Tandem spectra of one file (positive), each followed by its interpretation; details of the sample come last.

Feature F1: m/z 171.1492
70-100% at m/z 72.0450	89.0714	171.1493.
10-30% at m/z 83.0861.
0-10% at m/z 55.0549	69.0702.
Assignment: Ion C9H19N2O+, likely [M+H]+ of C9H18N2O; structure open. Elutes at 42 s.
Chance of each structure for C9H18N2O [M+H]+: 3-Cyclohexyl-1,1-dimethylurea, CN(C)C(=O)NC1CCCCC1 (28%) | none of these (72%)
Peak formulas, by exact mass: 55.0549 C4H7+ | 72.0450 C3H6NO+ (loss of C6H13N) | 83.0861 C6H11+ (loss of C3H8N2O) | 89.0714 C3H9N2O+ (loss of C6H10) | 171.1493 C9H19N2O+ precursor

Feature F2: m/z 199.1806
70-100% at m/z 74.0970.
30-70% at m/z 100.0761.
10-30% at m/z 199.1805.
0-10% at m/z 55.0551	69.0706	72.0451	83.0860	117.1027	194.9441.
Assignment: Ion C11H23N2O+, likely [M+H]+ of C11H22N2O; structure open. Class: Organic carbonic acids and derivatives. Elutes at 44 s.
Chance of each structure for C11H22N2O [M+H]+: 3-cyclohexyl-1,1-diethylurea, CCN(CC)C(=O)NC1CCCCC1 (20%) | none of these (80%)
Peak formulas, by exact mass: 55.0551 C4H7+ | 69.0706 C5H9+ | 72.0451 C3H6NO+ | 74.0970 C4H12N+ | 83.0860 C6H11+ | 100.0761 C5H10NO+ (loss of C6H13N) | 117.1027 C5H13N2O+ (loss of C6H10) | 199.1805 C11H23N2O+ precursor

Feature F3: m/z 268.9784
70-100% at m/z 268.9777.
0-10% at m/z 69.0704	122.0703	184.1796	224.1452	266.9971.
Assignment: No annotation. Elutes at 45 s.

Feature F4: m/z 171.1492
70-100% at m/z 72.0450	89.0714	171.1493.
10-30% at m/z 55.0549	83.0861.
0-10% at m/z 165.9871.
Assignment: Ion C9H19N2O+, likely [M+H]+ of C9H18N2O; structure open. Elutes at 47 s.
Chance of each structure for C9H18N2O [M+H]+: 3-Cyclohexyl-1,1-dimethylurea, CN(C)C(=O)NC1CCCCC1 (28%) | none of these (72%)
Peak formulas, by exact mass: 55.0549 C4H7+ | 72.0450 C3H6NO+ (loss of C6H13N) | 83.0861 C6H11+ (loss of C3H8N2O) | 89.0714 C3H9N2O+ (loss of C6H10) | 171.1493 C9H19N2O+ precursor

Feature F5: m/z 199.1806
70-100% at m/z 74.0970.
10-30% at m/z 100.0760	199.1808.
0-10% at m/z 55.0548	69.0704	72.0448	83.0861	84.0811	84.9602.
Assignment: Ion C11H23N2O+, likely [M+H]+ of C11H22N2O; structure open. Class: Organic carbonic acids and derivatives. Elutes at 49 s.
Chance of each structure for C11H22N2O [M+H]+: 3-cyclohexyl-1,1-diethylurea, CCN(CC)C(=O)NC1CCCCC1 (20%) | none of these (80%)
Peak formulas, by exact mass: 55.0548 C4H7+ | 69.0704 C5H9+ | 72.0448 C3H6NO+ | 74.0970 C4H12N+ | 83.0861 C6H11+ | 84.0811 C5H10N+ | 100.0760 C5H10NO+ (loss of C6H13N) | 199.1808 C11H23N2O+ precursor

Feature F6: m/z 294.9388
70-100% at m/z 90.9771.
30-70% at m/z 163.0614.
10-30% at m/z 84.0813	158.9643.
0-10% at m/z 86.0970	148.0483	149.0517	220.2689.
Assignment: Unassigned. Elutes at 55 s.

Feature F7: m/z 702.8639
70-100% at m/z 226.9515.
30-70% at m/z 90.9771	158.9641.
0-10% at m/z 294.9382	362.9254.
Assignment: No annotation. Elutes at 56 s.

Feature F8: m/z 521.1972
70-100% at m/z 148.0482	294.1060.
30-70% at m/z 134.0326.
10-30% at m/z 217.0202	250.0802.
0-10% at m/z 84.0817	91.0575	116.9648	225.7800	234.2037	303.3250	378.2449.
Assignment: Not annotated. Elutes at 58 s.

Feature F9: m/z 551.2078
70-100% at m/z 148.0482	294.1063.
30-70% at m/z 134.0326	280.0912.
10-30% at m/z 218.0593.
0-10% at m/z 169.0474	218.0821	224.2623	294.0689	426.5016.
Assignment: Not annotated. Elutes at 58 s.

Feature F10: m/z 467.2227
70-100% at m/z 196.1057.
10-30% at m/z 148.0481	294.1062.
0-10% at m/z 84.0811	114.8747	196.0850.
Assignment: No confident match or formula. Elutes at 59 s.

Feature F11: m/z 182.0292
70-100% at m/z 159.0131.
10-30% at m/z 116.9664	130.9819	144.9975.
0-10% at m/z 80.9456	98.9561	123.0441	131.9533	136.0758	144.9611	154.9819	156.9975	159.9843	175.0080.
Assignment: Unassigned. Elutes at 60 s.

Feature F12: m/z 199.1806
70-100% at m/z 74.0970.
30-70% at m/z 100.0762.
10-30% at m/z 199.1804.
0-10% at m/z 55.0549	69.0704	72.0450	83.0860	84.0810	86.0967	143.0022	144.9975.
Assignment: Ion C11H23N2O+, likely [M+H]+ of C11H22N2O; structure open. Class: Organic carbonic acids and derivatives. Elutes at 61 s.
Chance of each structure for C11H22N2O [M+H]+: 3-cyclohexyl-1,1-diethylurea, CCN(CC)C(=O)NC1CCCCC1 (20%) | none of these (80%)
Peak formulas, by exact mass: 72.0450 C3H6NO+ | 74.0970 C4H12N+ | 83.0860 C6H11+ | 84.0810 C5H10N+ | 100.0762 C5H10NO+ (loss of C6H13N) | 199.1804 C11H23N2O+ precursor

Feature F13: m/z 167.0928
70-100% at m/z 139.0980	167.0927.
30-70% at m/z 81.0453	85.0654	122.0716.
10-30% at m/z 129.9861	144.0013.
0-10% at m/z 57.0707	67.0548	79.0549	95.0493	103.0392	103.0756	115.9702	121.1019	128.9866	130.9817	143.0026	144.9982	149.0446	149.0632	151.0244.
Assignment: Ion C7H11N4O+, likely [M+H]+ of C7H10N4O; structure open. Elutes at 61 s.
Chance of each structure for C7H10N4O [M+H]+: 4-amino-5-formamidomethyl-2-methylpyrimidine, Cc1ncc(CNC=O)c(N)n1 (46%) | none of these (54%)
Peak formulas, by exact mass: 67.0548 C5H7+ | 81.0453 C4H5N2+ (loss of C3H6N2O) | 85.0654 C5H9O+ (loss of C2H2N4) | 122.0716 C6H8N3+ (loss of CH3NO) | 139.0980 C6H11N4+ (loss of CO) | 167.0927 C7H11N4O+ precursor

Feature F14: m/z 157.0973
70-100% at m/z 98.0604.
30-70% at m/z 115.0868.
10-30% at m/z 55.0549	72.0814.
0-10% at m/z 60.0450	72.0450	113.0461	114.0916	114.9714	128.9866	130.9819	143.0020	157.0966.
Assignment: The ion is C7H13N2O2+. Elutes at 62 s.
Peak formulas, by exact mass: 55.0549 C4H7+ | 72.0450 C3H6NO+ (loss of C4H7NO) | 72.0814 C4H10N+ (loss of C3H3NO2) | 98.0604 C5H8NO+ (loss of C2H5NO) | 114.0916 C6H12NO+ (loss of HNCO) | 115.0868 C5H11N2O+ (loss of C2H2O) | 157.0966 C7H13N2O2+ precursor

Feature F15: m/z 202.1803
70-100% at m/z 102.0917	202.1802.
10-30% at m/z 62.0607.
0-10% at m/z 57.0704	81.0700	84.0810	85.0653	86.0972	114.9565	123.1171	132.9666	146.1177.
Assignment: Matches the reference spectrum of 4-Hydroxy-1-(2-hydroxyethyl)-2,2,6,6-tetramethylpiperidine. Formula C11H23NO2, ion [M+H]+, structure CC1(C)CC(O)CC(C)(C)N1CCO. Elutes at 63 s.
Peak formulas, by exact mass: 57.0704 C4H9+ | 62.0607 C2H8NO+ | 81.0700 C6H9+ | 84.0810 C5H10N+ tetrahydropyridinium (piperidine type) | 85.0653 C5H9O+ | 102.0917 C5H12NO+ | 123.1171 C9H15+ (loss of C2H9NO2) | 146.1177 C7H16NO2+ (loss of C4H8) | 202.1802 C11H24NO2+ precursor

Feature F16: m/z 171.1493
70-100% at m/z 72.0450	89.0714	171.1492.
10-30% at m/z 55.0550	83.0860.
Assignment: Ion C9H19N2O+, likely [M+H]+ of C9H18N2O; structure open. Elutes at 65 s.
Chance of each structure for C9H18N2O [M+H]+: 3-Cyclohexyl-1,1-dimethylurea, CN(C)C(=O)NC1CCCCC1 (28%) | none of these (72%)
Peak formulas, by exact mass: 55.0550 C4H7+ | 72.0450 C3H6NO+ (loss of C6H13N) | 83.0860 C6H11+ (loss of C3H8N2O) | 89.0714 C3H9N2O+ (loss of C6H10) | 171.1492 C9H19N2O+ precursor

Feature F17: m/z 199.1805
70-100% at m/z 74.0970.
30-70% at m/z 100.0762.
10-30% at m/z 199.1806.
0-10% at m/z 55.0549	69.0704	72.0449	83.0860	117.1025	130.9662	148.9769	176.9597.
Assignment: Ion C11H23N2O+, likely [M+H]+ of C11H22N2O; structure open. Class: Organic carbonic acids and derivatives. Elutes at 67 s.
Chance of each structure for C11H22N2O [M+H]+: 3-cyclohexyl-1,1-diethylurea, CCN(CC)C(=O)NC1CCCCC1 (20%) | none of these (80%)
Peak formulas, by exact mass: 72.0449 C3H6NO+ | 74.0970 C4H12N+ | 83.0860 C6H11+ | 100.0762 C5H10NO+ (loss of C6H13N) | 199.1806 C11H23N2O+ precursor

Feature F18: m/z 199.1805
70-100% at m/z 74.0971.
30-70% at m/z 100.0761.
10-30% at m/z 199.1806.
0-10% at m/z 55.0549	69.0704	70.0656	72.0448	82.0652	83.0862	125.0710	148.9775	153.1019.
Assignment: Ion C11H23N2O+, likely [M+H]+ of C11H22N2O; structure open. Class: Organic carbonic acids and derivatives. Elutes at 73 s.
Chance of each structure for C11H22N2O [M+H]+: 3-cyclohexyl-1,1-diethylurea, CCN(CC)C(=O)NC1CCCCC1 (20%) | none of these (80%)
Peak formulas, by exact mass: 55.0549 C4H7+ | 70.0656 C4H8N+ | 72.0448 C3H6NO+ | 74.0971 C4H12N+ | 83.0862 C6H11+ | 100.0761 C5H10NO+ (loss of C6H13N) | 199.1806 C11H23N2O+ precursor

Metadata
Species: Synechococcus elongatus PCC 7942
MS platform: Q Exactive HF
Preparation in this study: Shaking flask cultures centrifuged; supernatant extracted by SPE, cell pellet extracted with 80% methanol; Q Exactive HF non-targeted LC-MS/MS.
Setting: shaking flask culture
Material: culture supernatant
Extract: solid phase extraction
Study: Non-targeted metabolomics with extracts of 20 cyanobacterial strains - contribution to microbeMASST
Tags: Cyanobacteria, Non-targeted metabolomics
